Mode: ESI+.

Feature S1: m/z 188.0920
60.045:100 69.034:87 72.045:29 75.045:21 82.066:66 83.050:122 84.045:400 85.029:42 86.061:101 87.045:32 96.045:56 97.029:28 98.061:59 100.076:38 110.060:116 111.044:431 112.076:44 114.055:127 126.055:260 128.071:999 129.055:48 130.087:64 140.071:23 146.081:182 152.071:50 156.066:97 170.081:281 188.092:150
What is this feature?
Composition C8H14NO4+; not identified further. Class: Organooxygen compounds. Possibly formed in the source. Estimated probability 1.00. tR 92 s.
Fragment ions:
- 60.045: C2H6NO+
- 69.034: C4H5O+
- 82.066: C5H8N+
- 83.050: C5H7O+
- 84.045: C4H6NO+
- 85.029: C4H5O2+
- 86.061: C4H8NO+
- 96.045: C5H6NO+ loss of C3H8O3
- 98.061: C5H8NO+ loss of C3H6O3
- 110.060: C6H8NO+ loss of C2H6O3
- 111.044: C6H7O2+ loss of C2H7NO2
- 112.076: C6H10NO+ loss of C2H4O3
- 114.055: C5H8NO2+ loss of C3H6O2
- 126.055: C6H8NO2+ loss of C2H6O2
- 128.071: C6H10NO2+ loss of C2H4O2
- 129.055: C6H9O3+ loss of C2H5NO
- 130.087: C6H12NO2+ loss of C2H2O2
- 146.081: C6H12NO3+ loss of C2H2O
- 152.071: C8H10NO2+ loss of 2 H2O
- 156.066: C7H10NO3+ loss of CH4O
- 170.081: C8H12NO3+ loss of H2O
- 188.092: C8H14NO4+ precursor

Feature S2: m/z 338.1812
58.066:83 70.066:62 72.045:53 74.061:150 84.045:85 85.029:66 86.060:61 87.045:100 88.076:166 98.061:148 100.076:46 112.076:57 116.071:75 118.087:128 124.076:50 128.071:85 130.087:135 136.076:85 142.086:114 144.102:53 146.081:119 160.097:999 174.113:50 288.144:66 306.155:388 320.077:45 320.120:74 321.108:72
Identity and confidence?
Ion C14H28NO8+, likely [M+H]+ of C14H27NO8; structure open. Class: Organooxygen compounds. Estimated probability 0.95. tR 93 s.
Fragment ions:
- 58.066: C3H8N+
- 70.066: C4H8N+
- 72.045: C3H6NO+
- 74.061: C3H8NO+
- 84.045: C4H6NO+
- 85.029: C4H5O2+
- 86.060: C4H8NO+
- 87.045: C4H7O2+
- 88.076: C4H10NO+
- 98.061: C5H8NO+
- 100.076: C5H10NO+
- 112.076: C6H10NO+
- 116.071: C5H10NO2+
- 118.087: C5H12NO2+
- 124.076: C7H10NO+
- 128.071: C6H10NO2+
- 130.087: C6H12NO2+
- 136.076: C8H10NO+
- 142.086: C7H12NO2+
- 144.102: C7H14NO2+
- 146.081: C6H12NO3+
- 160.097: C7H14NO3+
- 174.113: C8H16NO3+

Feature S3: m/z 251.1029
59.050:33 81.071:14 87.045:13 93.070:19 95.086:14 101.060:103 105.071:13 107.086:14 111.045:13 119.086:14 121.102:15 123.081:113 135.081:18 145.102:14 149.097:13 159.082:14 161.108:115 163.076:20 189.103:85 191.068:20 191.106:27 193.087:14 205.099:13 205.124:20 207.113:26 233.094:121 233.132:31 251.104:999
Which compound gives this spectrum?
Composition C12H15N2O4+; not identified further. Estimated probability 0.98. tR 94 s.
Fragment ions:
- 59.050: C3H7O+
- 81.071: C6H9+
- 87.045: C4H7O2+
- 93.070: C7H9+
- 95.086: C7H11+
- 101.060: C5H9O2+
- 105.071: C8H9+
- 107.086: C8H11+
- 111.045: C6H7O2+
- 119.086: C9H11+
- 121.102: C9H13+
- 123.081: C8H11O+
- 135.081: C9H11O+
- 145.102: C11H13+
- 149.097: C10H13O+
- 159.082: C11H11O+ loss of CH4N2O3
- 161.108: C10H13N2+ loss of C2H2O4
- 163.076: C10H11O2+ loss of C2H4N2O2
- 189.103: C11H13N2O+ loss of CH2O3
- 193.087: C11H13O3+ loss of CH2N2O
- 207.113: C11H15N2O2+ loss of CO2
- 233.094: C12H13N2O3+ loss of H2O
- 251.104: C12H15N2O4+ precursor

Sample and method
Source given for the study: environmental samples
Study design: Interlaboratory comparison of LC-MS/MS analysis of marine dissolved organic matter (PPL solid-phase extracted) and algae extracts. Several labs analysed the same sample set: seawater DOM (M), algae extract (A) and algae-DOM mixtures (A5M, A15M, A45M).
Extract: PPL solid-phase extraction
Material: algae extract 5% in marine DOM
Method: laboratory 7
Data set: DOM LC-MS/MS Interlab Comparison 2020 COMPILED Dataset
